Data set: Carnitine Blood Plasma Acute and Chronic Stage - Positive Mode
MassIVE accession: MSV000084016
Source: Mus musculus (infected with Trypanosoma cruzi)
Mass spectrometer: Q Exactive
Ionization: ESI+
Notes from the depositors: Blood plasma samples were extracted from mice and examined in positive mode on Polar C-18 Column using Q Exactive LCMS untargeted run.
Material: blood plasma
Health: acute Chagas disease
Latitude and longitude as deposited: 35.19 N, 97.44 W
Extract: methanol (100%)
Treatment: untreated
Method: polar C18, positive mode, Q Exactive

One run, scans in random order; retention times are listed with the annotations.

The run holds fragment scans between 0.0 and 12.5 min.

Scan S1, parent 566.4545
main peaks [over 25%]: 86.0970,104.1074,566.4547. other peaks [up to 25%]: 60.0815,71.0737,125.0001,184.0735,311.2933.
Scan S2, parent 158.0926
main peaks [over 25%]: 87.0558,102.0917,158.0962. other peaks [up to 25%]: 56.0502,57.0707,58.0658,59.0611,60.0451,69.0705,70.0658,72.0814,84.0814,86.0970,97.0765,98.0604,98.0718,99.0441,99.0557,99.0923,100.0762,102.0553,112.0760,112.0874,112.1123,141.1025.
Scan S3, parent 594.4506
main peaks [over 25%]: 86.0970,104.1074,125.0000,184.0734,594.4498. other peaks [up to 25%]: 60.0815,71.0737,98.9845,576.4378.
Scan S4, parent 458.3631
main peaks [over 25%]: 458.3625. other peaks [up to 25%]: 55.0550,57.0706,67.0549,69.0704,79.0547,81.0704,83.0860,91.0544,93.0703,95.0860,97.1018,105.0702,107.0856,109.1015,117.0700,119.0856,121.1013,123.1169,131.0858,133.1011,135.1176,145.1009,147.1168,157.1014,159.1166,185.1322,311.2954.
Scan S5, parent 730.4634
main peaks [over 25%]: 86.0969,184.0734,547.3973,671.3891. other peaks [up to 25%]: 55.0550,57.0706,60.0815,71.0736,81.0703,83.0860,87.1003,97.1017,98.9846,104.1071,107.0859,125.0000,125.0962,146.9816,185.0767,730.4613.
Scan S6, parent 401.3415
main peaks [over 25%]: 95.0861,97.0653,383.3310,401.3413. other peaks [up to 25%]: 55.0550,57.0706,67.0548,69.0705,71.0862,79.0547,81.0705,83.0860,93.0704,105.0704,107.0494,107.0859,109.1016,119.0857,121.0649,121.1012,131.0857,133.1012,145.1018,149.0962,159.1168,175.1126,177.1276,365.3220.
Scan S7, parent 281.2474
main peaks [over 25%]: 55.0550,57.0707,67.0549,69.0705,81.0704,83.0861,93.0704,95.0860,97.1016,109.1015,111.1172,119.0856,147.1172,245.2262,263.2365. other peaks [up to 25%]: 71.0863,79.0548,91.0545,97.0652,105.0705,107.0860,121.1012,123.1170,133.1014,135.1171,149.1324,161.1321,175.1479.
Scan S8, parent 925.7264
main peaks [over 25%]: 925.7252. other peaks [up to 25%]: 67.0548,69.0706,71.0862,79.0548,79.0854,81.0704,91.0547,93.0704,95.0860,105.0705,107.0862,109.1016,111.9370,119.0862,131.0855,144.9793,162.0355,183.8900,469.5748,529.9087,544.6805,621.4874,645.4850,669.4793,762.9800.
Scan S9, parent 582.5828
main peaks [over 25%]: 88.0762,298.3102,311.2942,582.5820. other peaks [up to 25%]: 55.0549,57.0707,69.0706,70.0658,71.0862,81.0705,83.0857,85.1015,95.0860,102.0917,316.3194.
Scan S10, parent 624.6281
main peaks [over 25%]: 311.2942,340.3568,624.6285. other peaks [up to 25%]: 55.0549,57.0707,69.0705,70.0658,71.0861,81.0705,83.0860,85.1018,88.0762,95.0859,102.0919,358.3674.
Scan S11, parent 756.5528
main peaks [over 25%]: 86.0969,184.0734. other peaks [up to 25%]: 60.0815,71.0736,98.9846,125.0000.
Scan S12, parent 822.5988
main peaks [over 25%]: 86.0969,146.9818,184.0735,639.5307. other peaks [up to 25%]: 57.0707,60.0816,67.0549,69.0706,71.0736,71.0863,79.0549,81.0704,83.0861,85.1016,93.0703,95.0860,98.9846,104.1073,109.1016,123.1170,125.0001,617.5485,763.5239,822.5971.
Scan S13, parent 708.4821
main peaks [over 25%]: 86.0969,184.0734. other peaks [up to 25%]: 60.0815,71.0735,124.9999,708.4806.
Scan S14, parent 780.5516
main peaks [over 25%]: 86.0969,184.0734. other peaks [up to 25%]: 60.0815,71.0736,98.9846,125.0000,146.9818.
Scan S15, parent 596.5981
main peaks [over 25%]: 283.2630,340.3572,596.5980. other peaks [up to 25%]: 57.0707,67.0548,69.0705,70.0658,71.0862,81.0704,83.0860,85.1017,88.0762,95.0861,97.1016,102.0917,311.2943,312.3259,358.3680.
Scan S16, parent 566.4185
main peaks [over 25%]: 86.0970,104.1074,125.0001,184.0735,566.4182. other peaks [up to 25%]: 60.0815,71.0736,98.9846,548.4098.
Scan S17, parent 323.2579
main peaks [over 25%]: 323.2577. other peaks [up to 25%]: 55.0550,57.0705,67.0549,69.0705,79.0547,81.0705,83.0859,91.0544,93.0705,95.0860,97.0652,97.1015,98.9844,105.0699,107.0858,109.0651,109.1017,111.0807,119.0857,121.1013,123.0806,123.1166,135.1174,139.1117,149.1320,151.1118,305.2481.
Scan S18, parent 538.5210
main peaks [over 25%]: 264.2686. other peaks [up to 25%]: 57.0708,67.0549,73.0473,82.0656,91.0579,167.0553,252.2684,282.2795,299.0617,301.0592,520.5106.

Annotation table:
S1 (566.4545): C30H65NO6P+; most likely C30H64NO6P as [M+H]+. No structure assigned. Retention 9.1 min.
Peak formulas, by exact mass: 60.0815 = C3H10N+ | 86.0970 = C5H12N+ | 104.1074 = C5H14NO+ | 125.0001 = C2H6O4P+ | 184.0735 = C5H15NO4P+ | 566.4547 = C30H65NO6P+ (precursor)
S2 (158.0926): Composition C6H12N3O2+; not identified further. Retention 10.4 min.
Peak formulas, by exact mass: 56.0502 = C3H6N+ | 57.0707 = C4H9+ | 58.0658 = C3H8N+ | 59.0611 = C2H7N2+ (C4H5NO2 lost) | 60.0451 = C2H6NO+ (C4H6N2O lost) | 69.0705 = C5H9+ (CH3N3O2 lost) | 70.0658 = C4H8N+ (C2H4N2O2 lost) | 72.0814 = C4H10N+ (C2H2N2O2 lost) | 84.0814 = C5H10N+ (CH2N2O2 lost) | 86.0970 = C5H12N+ (CN2O2 lost) | 87.0558 = C3H7N2O+ (C3H5NO lost) | 97.0765 = C5H9N2+ (CH3NO2 lost) | 98.0604 = C5H8NO+ (CH4N2O lost) | 98.0718 = C4H8N3+ (C2H4O2 lost) | 99.0441 = C5H7O2+ (CH5N3 lost) | 99.0557 = C4H7N2O+ (C2H5NO lost) | 99.0923 = C5H11N2+ (CHNO2 lost) | 100.0762 = C5H10NO+ (CH2N2O lost) | 102.0553 = C4H8NO2+ (C2H4N2 lost) | 102.0917 = C5H12NO+ (CN2O lost) | 112.0874 = C5H10N3+ (CH2O2 lost)
S3 (594.4506): LPC 23:0, C31H64NO7P, [M+H]+; lysophosphatidylcholine by its class-specific fragments. Retention 9.0 min.
Peak formulas, by exact mass: 60.0815 = C3H10N+ | 86.0970 = C5H12N+ | 104.1074 = C5H14NO+ | 125.0000 = C2H6O4P+ | 184.0734 = C5H15NO4P+ | 576.4378 = C31H63NO6P+ (H2O lost) | 594.4498 = C31H65NO7P+ (precursor)
S4 (458.3631): Composition C29H48NO3+; not identified further. Retention 10.4 min.
Peak formulas, by exact mass: 55.0550 = C4H7+ | 57.0706 = C4H9+ | 67.0549 = C5H7+ | 69.0704 = C5H9+ | 79.0547 = C6H7+ | 81.0704 = C6H9+ | 83.0860 = C6H11+ | 91.0544 = C7H7+ | 93.0703 = C7H9+ | 95.0860 = C7H11+ | 97.1018 = C7H13+ | 105.0702 = C8H9+ | 107.0856 = C8H11+ | 109.1015 = C8H13+ | 117.0700 = C9H9+ | 119.0856 = C9H11+ | 121.1013 = C9H13+ | 123.1169 = C9H15+ | 131.0858 = C10H11+ | 133.1011 = C10H13+ | 135.1176 = C10H15+ | 145.1009 = C11H13+ | 147.1168 = C11H15+ | 157.1014 = C12H13+ | 159.1166 = C12H15+ | 185.1322 = C14H17+ | 311.2954 = C20H39O2+ | 458.3625 = C29H48NO3+ (precursor)
S5 (730.4634): Composition C36H70NNaO10P+; not identified further. Another ion of the same compound would help confirm this. Retention 8.6 min.
Peak formulas, by exact mass: 55.0550 = C4H7+ | 57.0706 = C4H9+ | 60.0815 = C3H10N+ | 86.0969 = C5H12N+ | 97.1017 = C7H13+ | 125.0962 = C8H13O+ | 146.9816 = C2H5NaO4P+ | 547.3973 = C31H56NaO6+ | 671.3891 = C33H61NaO10P+ (C3H9N lost) | 730.4613 = C36H70NNaO10P+ (precursor)
S6 (401.3415): Composition C27H45O2+; not identified further. Retention 9.1 min.
Peak formulas, by exact mass: 55.0550 = C4H7+ | 57.0706 = C4H9+ | 67.0548 = C5H7+ | 69.0705 = C5H9+ | 71.0862 = C5H11+ | 79.0547 = C6H7+ | 81.0705 = C6H9+ | 83.0860 = C6H11+ | 93.0704 = C7H9+ | 95.0861 = C7H11+ | 97.0653 = C6H9O+ | 105.0704 = C8H9+ | 107.0494 = C7H7O+ | 107.0859 = C8H11+ | 109.1016 = C8H13+ | 119.0857 = C9H11+ | 121.0649 = C8H9O+ | 121.1012 = C9H13+ | 131.0857 = C10H11+ | 133.1012 = C10H13+ | 145.1018 = C11H13+ | 149.0962 = C10H13O+ | 159.1168 = C12H15+ | 175.1126 = C12H15O+ | 177.1276 = C12H17O+ | 365.3220 = C27H41+ (2 H2O lost) | 383.3310 = C27H43O+ (H2O lost) | 401.3413 = C27H45O2+ (precursor)
S7 (281.2474): C18H32O2, seen as [M+H]+: FA 18:2. Double-bond position and branching are not determined. Retention 8.1 min.
Peak formulas, by exact mass: 55.0550 = C4H7+ | 57.0707 = C4H9+ | 67.0549 = C5H7+ | 69.0705 = C5H9+ | 71.0863 = C5H11+ | 79.0548 = C6H7+ | 81.0704 = C6H9+ | 83.0861 = C6H11+ | 91.0545 = C7H7+ | 93.0704 = C7H9+ | 95.0860 = C7H11+ | 97.0652 = C6H9O+ | 97.1016 = C7H13+ | 105.0705 = C8H9+ | 107.0860 = C8H11+ | 109.1015 = C8H13+ | 111.1172 = C8H15+ | 119.0856 = C9H11+ | 121.1012 = C9H13+ | 123.1170 = C9H15+ | 133.1014 = C10H13+ | 135.1171 = C10H15+ | 147.1172 = C11H15+ | 149.1324 = C11H17+ | 245.2262 = C18H29+ (2 H2O lost) | 263.2365 = C18H31O+ (H2O lost)
S8 (925.7264): Best ion formula, uncertain: C59H98NaO6+. Retention 10.5 min.
Peak formulas, by exact mass: 67.0548 = C5H7+ | 69.0706 = C5H9+ | 71.0862 = C5H11+ | 79.0548 = C6H7+ | 81.0704 = C6H9+ | 91.0547 = C7H7+ | 93.0704 = C7H9+ | 95.0860 = C7H11+ | 105.0705 = C8H9+ | 107.0862 = C8H11+ | 109.1016 = C8H13+ | 119.0862 = C9H11+ | 131.0855 = C10H11+ | 645.4850 = C41H66NaO4+ | 925.7252 = C59H98NaO6+ (precursor)
S9 (582.5828): Composition C37H76NO3+; not identified further. Retention 9.4 min.
Peak formulas, by exact mass: 55.0549 = C4H7+ | 57.0707 = C4H9+ | 69.0706 = C5H9+ | 71.0862 = C5H11+ | 81.0705 = C6H9+ | 85.1015 = C6H13+ | 95.0860 = C7H11+ | 298.3102 = C19H40NO+ | 311.2942 = C20H39O2+ | 582.5820 = C37H76NO3+ (precursor)
S10 (624.6281): Composition C40H82NO3+; not identified further. Retention 10.1 min.
Structure candidates for C40H81NO3 [M+H]+, most likely first: 2-[2-hydroxyethyl(octadecyl)amino]ethyl octadecanoate, CCCCCCCCCCCCCCCCCCN(CCO)CCOC(=O)CCCCCCCCCCCCCCCCC: 0.48 | not listed: 0.52
Peak formulas, by exact mass: 57.0707 = C4H9+ | 69.0705 = C5H9+ | 70.0658 = C4H8N+ | 71.0861 = C5H11+ | 83.0860 = C6H11+ | 85.1018 = C6H13+ | 88.0762 = C4H10NO+ | 95.0859 = C7H11+ | 102.0919 = C5H12NO+ | 311.2942 = C20H39O2+ | 340.3568 = C22H46NO+ | 358.3674 = C22H48NO2+ | 624.6285 = C40H82NO3+ (precursor)
S11 (756.5528): [M+H]+ of PC 34:3, C42H78NO8P. Retention 9.1 min.
Peak formulas, by exact mass: 60.0815 = C3H10N+ | 86.0969 = C5H12N+ | 125.0000 = C2H6O4P+ | 184.0734 = C5H15NO4P+
S12 (822.5988): Composition C45H86NNaO8P+; not identified further. Class: Glycerophospholipids. Another ion of the same compound would help confirm this. Retention 9.1 min.
Peak formulas, by exact mass: 57.0707 = C4H9+ | 60.0816 = C3H10N+ | 67.0549 = C5H7+ | 69.0706 = C5H9+ | 71.0863 = C5H11+ | 79.0549 = C6H7+ | 81.0704 = C6H9+ | 83.0861 = C6H11+ | 85.1016 = C6H13+ | 86.0969 = C5H12N+ | 95.0860 = C7H11+ | 104.1073 = C5H14NO+ | 109.1016 = C8H13+ | 146.9818 = C2H5NaO4P+ | 617.5485 = C38H74NaO4+ | 763.5239 = C42H77NaO8P+ (C3H9N lost) | 822.5971 = C45H86NNaO8P+ (precursor)
S13 (708.4821): Composition C36H71NO10P+; not identified further. Retention 8.5 min.
Peak formulas, by exact mass: 60.0815 = C3H10N+ | 86.0969 = C5H12N+ | 124.9999 = C2H6O4P+ | 184.0734 = C5H15NO4P+ | 708.4806 = C36H71NO10P+ (precursor)
S14 (780.5516): Composition C44H79NO8P+; not identified further. Retention 8.6 min.
Peak formulas, by exact mass: 60.0815 = C3H10N+ | 86.0969 = C5H12N+ | 125.0000 = C2H6O4P+ | 184.0734 = C5H15NO4P+
S15 (596.5981): Composition C38H78NO3+; not identified further. Retention 9.6 min.
Peak formulas, by exact mass: 57.0707 = C4H9+ | 69.0705 = C5H9+ | 71.0862 = C5H11+ | 85.1017 = C6H13+ | 95.0861 = C7H11+ | 97.1016 = C7H13+ | 283.2630 = C18H35O2+ | 311.2943 = C20H39O2+ | 312.3259 = C20H42NO+ | 340.3572 = C22H46NO+ | 358.3680 = C22H48NO2+ | 596.5980 = C38H78NO3+ (precursor)
S16 (566.4185): LPC 21:0, C29H60NO7P, [M+H]+; lysophosphatidylcholine by its class-specific fragments. Retention 8.2 min.
Peak formulas, by exact mass: 60.0815 = C3H10N+ | 86.0970 = C5H12N+ | 104.1074 = C5H14NO+ | 125.0001 = C2H6O4P+ | 184.0735 = C5H15NO4P+ | 548.4098 = C29H59NO6P+ (H2O lost) | 566.4182 = C29H61NO7P+ (precursor)
S17 (323.2579): Composition C20H35O3+; not identified further. Class: Hydroxy acids and derivatives. Retention 8.2 min.
Peak formulas, by exact mass: 55.0550 = C4H7+ | 57.0705 = C4H9+ | 67.0549 = C5H7+ | 69.0705 = C5H9+ | 79.0547 = C6H7+ | 81.0705 = C6H9+ | 83.0859 = C6H11+ | 91.0544 = C7H7+ | 93.0705 = C7H9+ | 95.0860 = C7H11+ | 97.0652 = C6H9O+ | 97.1015 = C7H13+ | 105.0699 = C8H9+ | 107.0858 = C8H11+ | 109.0651 = C7H9O+ | 109.1017 = C8H13+ | 111.0807 = C7H11O+ | 119.0857 = C9H11+ | 121.1013 = C9H13+ | 123.0806 = C8H11O+ | 123.1166 = C9H15+ | 135.1174 = C10H15+ | 139.1117 = C9H15O+ | 149.1320 = C11H17+ | 151.1118 = C10H15O+ | 305.2481 = C20H33O2+ (H2O lost) | 323.2577 = C20H35O3+ (precursor)
S18 (538.5210): Lipid: Cer 18:1;O2/16:0 (C34H67NO3, [M+H]+). Retention 10.5 min.
Peak formulas, by exact mass: 67.0549 = C5H7+ | 82.0656 = C5H8N+ | 252.2684 = C17H34N+ | 264.2686 = C18H34N+ | 282.2795 = C18H36NO+ | 520.5106 = C34H66NO2+ (H2O lost)
